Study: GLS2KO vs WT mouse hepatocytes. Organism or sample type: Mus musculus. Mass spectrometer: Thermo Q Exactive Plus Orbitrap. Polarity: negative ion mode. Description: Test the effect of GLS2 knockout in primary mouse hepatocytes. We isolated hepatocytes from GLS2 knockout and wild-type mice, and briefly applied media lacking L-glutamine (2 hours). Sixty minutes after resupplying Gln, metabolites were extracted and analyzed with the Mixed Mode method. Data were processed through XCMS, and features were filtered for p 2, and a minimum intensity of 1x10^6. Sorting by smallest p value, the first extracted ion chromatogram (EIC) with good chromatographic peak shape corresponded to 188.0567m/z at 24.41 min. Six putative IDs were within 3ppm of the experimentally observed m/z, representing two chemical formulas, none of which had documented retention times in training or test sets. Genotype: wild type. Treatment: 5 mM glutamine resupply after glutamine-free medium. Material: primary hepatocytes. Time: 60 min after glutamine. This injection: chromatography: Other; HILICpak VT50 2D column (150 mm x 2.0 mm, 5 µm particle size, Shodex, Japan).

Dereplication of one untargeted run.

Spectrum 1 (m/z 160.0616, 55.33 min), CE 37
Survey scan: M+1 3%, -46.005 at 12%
59.0138|999 C2H3O2- (loss of C4H7NO2) / 74.0248|370 C2H4NO2- (loss of C4H6O2) / 116.0718|181 C5H10NO2- (loss of CO2) / 85.0296|181 C4H5O2- (loss of C2H5NO2) / 160.0620|44 precursor / 57.9934|43 CNO2- (loss of C5H10O2) / 103.0928|34 / 120.9949|34 / 140.9230|32
Interpretation: Composition C6H10NO4-; not identified further.

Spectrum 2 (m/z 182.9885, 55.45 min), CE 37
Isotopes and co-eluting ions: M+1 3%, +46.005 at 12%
112.9856|999 C2F3O2- (loss of CHF3) / 68.9958|781 CF3- (loss of C2HF3O2) / 87.8837|26 / 106.9455|25
Interpretation: Composition C3HF6O2-; not identified further.

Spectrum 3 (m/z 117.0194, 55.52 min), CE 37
73.0294|999 C3H5O2- (loss of CO2) / 117.0204|585 precursor / 99.9262|149
Interpretation: Ion C4H5O4-, likely [M-H]- of C4H6O4; structure open.
Possible structures for C4H6O4 [M-H]- (probability): Succinic acid, O=C(O)CCC(=O)O: 0.15; Methylmalonic acid, CC(C(=O)O)C(=O)O: 0.03; something else: 0.82

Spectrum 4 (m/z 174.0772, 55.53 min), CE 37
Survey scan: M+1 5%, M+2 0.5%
102.0561|999 C4H8NO2- (loss of C3H4O2) / 75.0088|49 C2H3O3- (loss of C5H9NO) / 116.0717|30 / 174.0781|29 precursor
Interpretation: Ion C7H12NO4-, likely [M-H]- of C7H13NO4; structure open. Likely class: Carboxylic acids and derivatives.

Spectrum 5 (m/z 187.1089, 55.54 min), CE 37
74.0247|999 C2H4NO2- (loss of C6H11NO) / 101.0722|776 C4H9N2O- (loss of C4H6O2) / 59.0136|338 C2H3O2- (loss of C6H12N2O) / 135.8573|244 / 57.9931|239 CNO2- (loss of C7H15NO)
Interpretation: Ion C8H15N2O3-, likely [M-H]- of C8H16N2O3; structure open.

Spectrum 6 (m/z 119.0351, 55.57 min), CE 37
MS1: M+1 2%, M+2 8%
72.9932|999 C2HO3- (loss of C2H6O) / 119.0352|594 precursor / 75.0087|536 C2H3O3- (loss of C2H4O) / 97.0657|112 / 117.1271|103
Interpretation: Composition C4H7O4-; not identified further.

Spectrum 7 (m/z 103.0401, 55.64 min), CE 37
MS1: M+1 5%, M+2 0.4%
59.0137|999 C2H3O2- (loss of C2H4O) / 103.0406|67 precursor / 57.0344|46 C3H5O- (loss of CH2O2) / 84.0378|39
Interpretation: Composition C4H7O3-; not identified further.

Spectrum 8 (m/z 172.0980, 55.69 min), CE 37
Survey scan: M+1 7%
85.0295|999 C4H5O2- (loss of C4H9NO) / 172.0981|932 precursor / 84.0820|356 C5H10N- (loss of C3H4O3) / 86.0611|164 C4H8NO- (loss of C4H6O2) / 57.0344|100 C3H5O- (loss of C5H9NO2) / 58.0299|27 / 92.9978|24 / 61.9167|22
Interpretation: Ion C8H14NO3-, likely [M-H]- of C8H15NO3; structure open.
Possible structures for C8H15NO3 [M-H]- (probability): CC(C)(C(=O)O)N1CCOCC1: 0.33; something else: 0.67

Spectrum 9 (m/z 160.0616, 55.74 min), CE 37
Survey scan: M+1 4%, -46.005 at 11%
59.0137|999 C2H3O2- (loss of C4H7NO2) / 74.0248|298 C2H4NO2- (loss of C4H6O2) / 116.0719|205 C5H10NO2- (loss of CO2) / 85.0295|63 C4H5O2- (loss of C2H5NO2) / 57.9933|58 CNO2- (loss of C5H10O2) / 160.0620|53 precursor / 118.0510|34 / 77.1109|29 / 68.8787|29
Interpretation: Composition C6H10NO4-; not identified further.

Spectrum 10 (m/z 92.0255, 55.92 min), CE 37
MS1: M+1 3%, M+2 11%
65.0144|999 C3HN2- (loss of HCN) / 92.0254|266 precursor / 71.9673|105 / 68.9384|49 / 50.9069|41
Interpretation: Ion C4H2N3-, likely [M-H]- of C4H3N3; structure open.
Possible structures for C4H3N3 [M-H]- (probability): 2-(aminomethylidene)propanedinitrile, N#CC(C#N)=CN: 0.08; 1H-pyrazole-3-carbonitrile, N#Cc1cc[nH]n1: 0.04; something else: 0.88

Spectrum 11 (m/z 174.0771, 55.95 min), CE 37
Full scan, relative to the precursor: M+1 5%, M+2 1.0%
102.0561|999 C4H8NO2- (loss of C3H4O2) / 75.0089|47 C2H3O3- (loss of C5H9NO) / 116.0719|34 / 174.0768|26 precursor
Interpretation: Ion C7H12NO4-, likely [M-H]- of C7H13NO4; structure open. Likely class: Carboxylic acids and derivatives.

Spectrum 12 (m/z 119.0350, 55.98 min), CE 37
119.0352|999 precursor / 72.9934|963 C2HO3- (loss of C2H6O) / 75.0088|832 C2H3O3- (loss of C2H4O) / 56.0481|138 / 113.0709|134 / 63.0109|124
Interpretation: Composition C4H7O4-; not identified further.

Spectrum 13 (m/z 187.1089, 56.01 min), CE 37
74.0248|999 C2H4NO2- (loss of C6H11NO) / 59.0138|430 C2H3O2- (loss of C6H12N2O) / 101.0721|271 C4H9N2O- (loss of C4H6O2) / 162.1195|189
Interpretation: Ion C8H15N2O3-, likely [M-H]- of C8H16N2O3; structure open. Likely class: Carboxylic acids and derivatives.

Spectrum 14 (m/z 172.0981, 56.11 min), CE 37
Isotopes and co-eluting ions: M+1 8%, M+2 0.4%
85.0295|999 C4H5O2- (loss of C4H9NO) / 172.0981|853 precursor / 84.0819|360 C5H10N- (loss of C3H4O3) / 86.0611|129 C4H8NO- (loss of C4H6O2) / 57.0343|97 C3H5O- (loss of C5H9NO2) / 101.0241|26
Interpretation: Ion C8H14NO3-, likely [M-H]- of C8H15NO3; structure open.
Possible structures for C8H15NO3 [M-H]- (probability): CC(C)(C(=O)O)N1CCOCC1: 0.33; something else: 0.67

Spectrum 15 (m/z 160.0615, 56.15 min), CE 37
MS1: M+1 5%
59.0137|999 C2H3O2- (loss of C4H7NO2) / 74.0248|388 C2H4NO2- (loss of C4H6O2) / 116.0717|167 C5H10NO2- (loss of CO2) / 160.0617|108 precursor / 85.0295|64 C4H5O2- (loss of C2H5NO2) / 57.9932|49 CNO2- (loss of C5H10O2) / 58.0201|31 / 140.1288|28
Interpretation: Ion C6H10NO4-, likely [M-H]- of C6H11NO4; structure open.
Possible structures for C6H11NO4 [M-H]- (probability): 4-[acetyl(hydroxy)amino]butanoic acid, CC(=O)N(O)CCCC(=O)O: 0.26; something else: 0.74

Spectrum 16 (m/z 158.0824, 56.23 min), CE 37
72.0456|999 C3H6NO- (loss of C4H6O2) / 158.0824|350 precursor / 114.0925|301 C6H12NO- (loss of CO2) / 140.0714|239 C7H10NO2- (loss of H2O) / 102.1417|194
Interpretation: Ion C7H12NO3-, likely [M-H]- of C7H13NO3; structure open.

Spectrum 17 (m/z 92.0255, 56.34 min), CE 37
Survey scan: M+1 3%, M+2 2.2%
65.0145|999 C3HN2- (loss of HCN) / 92.0253|397 precursor / 71.9666|252 / 58.0166|58
Interpretation: Ion C4H2N3-, likely [M-H]- of C4H3N3; structure open.

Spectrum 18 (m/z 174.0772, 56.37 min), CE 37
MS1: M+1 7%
102.0561|999 C4H8NO2- (loss of C3H4O2) / 75.0088|43 C2H3O3- (loss of C5H9NO) / 116.0719|28 / 174.0773|27 precursor
Interpretation: Ion C7H12NO4-, likely [M-H]- of C7H13NO4; structure open.

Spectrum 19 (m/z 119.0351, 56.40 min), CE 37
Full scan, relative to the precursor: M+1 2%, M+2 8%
72.9932|999 C2HO3- (loss of C2H6O) / 119.0353|857 precursor / 75.0089|541 C2H3O3- (loss of C2H4O) / 92.0149|111 / 89.8678|102 / 98.0232|97
Interpretation: Composition C4H7O4-; not identified further.

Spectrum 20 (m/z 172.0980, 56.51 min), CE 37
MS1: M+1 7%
85.0295|999 C4H5O2- (loss of C4H9NO) / 172.0981|916 precursor / 84.0819|415 C5H10N- (loss of C3H4O3) / 86.0612|143 C4H8NO- (loss of C4H6O2) / 57.0344|91 C3H5O- (loss of C5H9NO2) / 128.0722|33 / 83.0504|29 / 154.0867|23 / 143.9393|22
Interpretation: Ion C8H14NO3-, likely [M-H]- of C8H15NO3; structure open.
Possible structures for C8H15NO3 [M-H]- (probability): CC(C)(C(=O)O)N1CCOCC1: 0.33; something else: 0.67

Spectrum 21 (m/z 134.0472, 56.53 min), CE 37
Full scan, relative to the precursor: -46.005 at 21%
134.0473|999 precursor / 107.0361|334 C4H3N4- (loss of HCN) / 92.0255|57 C4H2N3- (loss of CH2N2) / 61.9291|37
Interpretation: Composition C5H4N5-; not identified further.

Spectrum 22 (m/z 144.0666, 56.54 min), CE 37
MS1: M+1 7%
58.0296|999 C2H4NO- (loss of C4H6O2) / 102.0560|384 C4H8NO2- (loss of C2H2O) / 144.0669|236 precursor / 75.8769|199 / 126.0559|193 C6H8NO2- (loss of H2O)
Interpretation: Ion C6H10NO3-, likely [M-H]- of C6H11NO3; structure open.
Possible structures for C6H11NO3 [M-H]- (probability): 4-acetamidobutanoate, CC(=O)NCCCC(=O)O: 0.11; 2-acetamidobutanoic acid, CCC(NC(C)=O)C(=O)O: 0.06; something else: 0.83

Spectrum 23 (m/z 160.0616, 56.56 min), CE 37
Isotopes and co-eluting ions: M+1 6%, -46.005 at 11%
59.0137|999 C2H3O2- (loss of C4H7NO2) / 74.0249|307 C2H4NO2- (loss of C4H6O2) / 71.8778|118 / 160.0610|95 precursor / 116.0715|67 C5H10NO2- (loss of CO2) / 57.9933|58 CNO2- (loss of C5H10O2) / 85.0296|52 C4H5O2- (loss of C2H5NO2) / 63.0632|32
Interpretation: Composition C6H10NO4-; not identified further.

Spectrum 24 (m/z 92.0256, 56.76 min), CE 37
65.0144|999 C3HN2- (loss of HCN) / 92.0256|228 precursor / 71.9658|75 / 71.9694|64
Interpretation: Ion C4H2N3-, likely [M-H]- of C4H3N3; structure open.

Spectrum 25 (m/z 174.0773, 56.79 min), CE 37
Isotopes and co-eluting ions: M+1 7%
102.0561|999 C4H8NO2- (loss of C3H4O2) / 75.0088|48 C2H3O3- (loss of C5H9NO) / 174.0774|32 precursor / 116.0718|32
Interpretation: Ion C7H12NO4-, likely [M-H]- of C7H13NO4; structure open.

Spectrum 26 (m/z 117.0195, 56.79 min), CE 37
73.0294|999 C3H5O2- (loss of CO2) / 117.0206|316 precursor / 73.0831|170 / 82.9144|127
Interpretation: Composition C4H5O4-; not identified further.

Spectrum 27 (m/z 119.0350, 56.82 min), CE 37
72.9933|999 C2HO3- (loss of C2H6O) / 119.0350|789 precursor / 75.0088|456 C2H3O3- (loss of C2H4O) / 95.8822|113 / 58.9021|110
Interpretation: Ion C4H7O4-, likely [M-H]- of C4H8O4; structure open.
Possible structures for C4H8O4 [M-H]- (probability): 4-Deoxythreonic acid, CC(O)C(O)C(=O)O: 0.41; 2,4-dihydroxybutanoic acid, O=C(O)C(O)CCO: 0.05; 2-ethylperoxyacetic acid, CCOOCC(=O)O (in silico): 0.03; something else: 0.51

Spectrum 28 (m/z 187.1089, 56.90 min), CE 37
101.0721|999 C4H9N2O- (loss of C4H6O2) / 74.0247|974 C2H4NO2- (loss of C6H11NO) / 59.0137|247 C2H3O2- (loss of C6H12N2O) / 50.9921|146
Interpretation: Ion C8H15N2O3-, likely [M-H]- of C8H16N2O3; structure open. Likely class: Carboxylic acids and derivatives.

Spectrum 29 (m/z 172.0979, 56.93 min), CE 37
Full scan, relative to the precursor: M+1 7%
85.0297|999 C4H5O2- (loss of C4H9NO) / 172.0982|773 precursor / 84.0821|372 C5H10N- (loss of C3H4O3) / 86.0614|142 C4H8NO- (loss of C4H6O2) / 57.0343|97 C3H5O- (loss of C5H9NO2) / 71.0509|73 C4H7O- (loss of C4H7NO2) / 71.0550|52 / 128.0714|33 / 53.9369|20
Interpretation: Ion C8H14NO3-, likely [M-H]- of C8H15NO3; structure open.
Possible structures for C8H15NO3 [M-H]- (probability): CC(C)(C(=O)O)N1CCOCC1: 0.33; something else: 0.67
